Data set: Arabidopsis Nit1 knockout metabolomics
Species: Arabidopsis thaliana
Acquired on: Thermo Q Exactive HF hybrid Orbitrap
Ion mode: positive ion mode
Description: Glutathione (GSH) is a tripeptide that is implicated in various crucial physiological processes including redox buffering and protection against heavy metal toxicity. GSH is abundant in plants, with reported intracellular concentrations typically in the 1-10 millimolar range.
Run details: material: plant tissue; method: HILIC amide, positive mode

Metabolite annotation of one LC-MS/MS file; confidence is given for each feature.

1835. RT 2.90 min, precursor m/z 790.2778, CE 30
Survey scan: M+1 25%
strong (>30%): 207.0654 [C11H11O4+] 225.0759 [C11H13O5+]
medium (5-30%): 175.0393 [C10H7O3+]
Interpretation: Ion C34H48NO20+, likely [M+NH4]+ of C34H44O20; structure open.

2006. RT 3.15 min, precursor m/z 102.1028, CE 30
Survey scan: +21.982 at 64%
strong (>30%): 102.1027 [C4H12N3+ (precursor)]
medium (5-30%): 58.0655 [C3H8N+ loss of CH4N2] 60.0560 60.0811 [C3H10N+ loss of CH2N2] 74.0965 85.0761 [C4H9N2+ loss of NH3]
Interpretation: Ion C4H12N3+, likely [M+H]+ of C4H11N3; structure open. Likely class: Organonitrogen compounds.
Chance of each structure for C4H11N3 [M+H]+: 2-propylguanidine, CCCN=C(N)N 0.29; none of these 0.71

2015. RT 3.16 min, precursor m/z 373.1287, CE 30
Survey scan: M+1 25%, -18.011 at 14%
strong (>30%): 137.0599 [C8H9O2+] 161.0598 [C10H9O2+] 177.0549 [C10H9O3+] 253.0861 [C16H13O3+] 281.0811 [C17H13O4+ loss of C3H8O3] 285.1126 [C17H17O4+ loss of C3H4O3] 299.1281 [C18H19O4+ loss of C2H2O3] 313.1073 [C18H17O5+ loss of C2H4O2] 355.1180 [C20H19O6+ loss of H2O] 373.1286 [C20H21O7+ (precursor)]
Interpretation: The ion is C20H21O7+.

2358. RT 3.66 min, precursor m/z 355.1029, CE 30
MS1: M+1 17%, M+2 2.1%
strong (>30%): 193.0499 [C10H9O4+]
Interpretation: The ion is C16H19O9+.

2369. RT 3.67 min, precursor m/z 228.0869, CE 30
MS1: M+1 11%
strong (>30%): 154.0501 [C7H8NO3+ loss of C3H6O2] 228.0869 [C10H14NO5+ (precursor)]
medium (5-30%): 138.0553 [C7H8NO2+ loss of C3H6O3] 138.0916 [C8H12NO+ loss of C2H2O4] 164.0707 [C9H10NO2+ loss of CH2O2 + H2O] 180.0658 [C9H10NO3+ loss of CH4O2] 210.0764 [C10H12NO4+ loss of H2O]
weak (<5%): 80.0496 [C5H6N+]
Interpretation: The ion is C10H14NO5+.

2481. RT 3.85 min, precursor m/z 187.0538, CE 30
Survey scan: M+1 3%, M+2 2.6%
strong (>30%): 143.0638 [C6H11N2S+ loss of CO2] 187.0538 [C7H11N2O2S+ (precursor)]
medium (5-30%): 95.0857 [C7H11+ loss of N2O2S] 99.0918 [C5H11N2+ loss of C2O2S] 141.0481 [C6H9N2S+ loss of CH2O2] 143.0816 [C6H11N2O2+ loss of CS] 170.1178
weak (<5%): 88.0217 [C3H6NS+ loss of C4H5NO2] 125.0960 169.0433 [C7H9N2OS+ loss of H2O]
Interpretation: Ion C7H11N2O2S+, likely [M+H]+ of C7H10N2O2S; structure open.

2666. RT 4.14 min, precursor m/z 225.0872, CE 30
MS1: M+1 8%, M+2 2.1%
strong (>30%): 207.0761 [C10H11N2O3+ loss of H2O] 225.0872 [C10H13N2O4+ (precursor)]
medium (5-30%): 119.0495 [C8H7O+] 147.0439 [C9H7O2+ loss of CH6N2O2] 161.0711 [C9H9N2O+ loss of CH2O2 + H2O] 175.0391 179.0820 [C9H11N2O2+ loss of CH2O2] 189.0661 [C10H9N2O2+ loss of 2 H2O] 192.0419
weak (<5%): 161.0949
Interpretation: Ion C10H13N2O4+, likely [M+H]+ of C10H12N2O4; structure open.
Chance of each structure for C10H12N2O4 [M+H]+: 3-[5-(2-carboxyethyl)pyrazin-2-yl]propanoic acid, O=C(O)CCc1cnc(CCC(=O)O)cn1 0.35; none of these 0.65

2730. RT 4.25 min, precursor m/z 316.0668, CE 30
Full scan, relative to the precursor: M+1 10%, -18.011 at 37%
strong (>30%): 106.0289 [C6H4NO+] 124.0395 [C6H6NO2+] 316.0665 [C12H14NO9+ (precursor)]
medium (5-30%): 298.0558 [C12H12NO8+ loss of H2O]
Interpretation: The ion is C12H14NO9+.
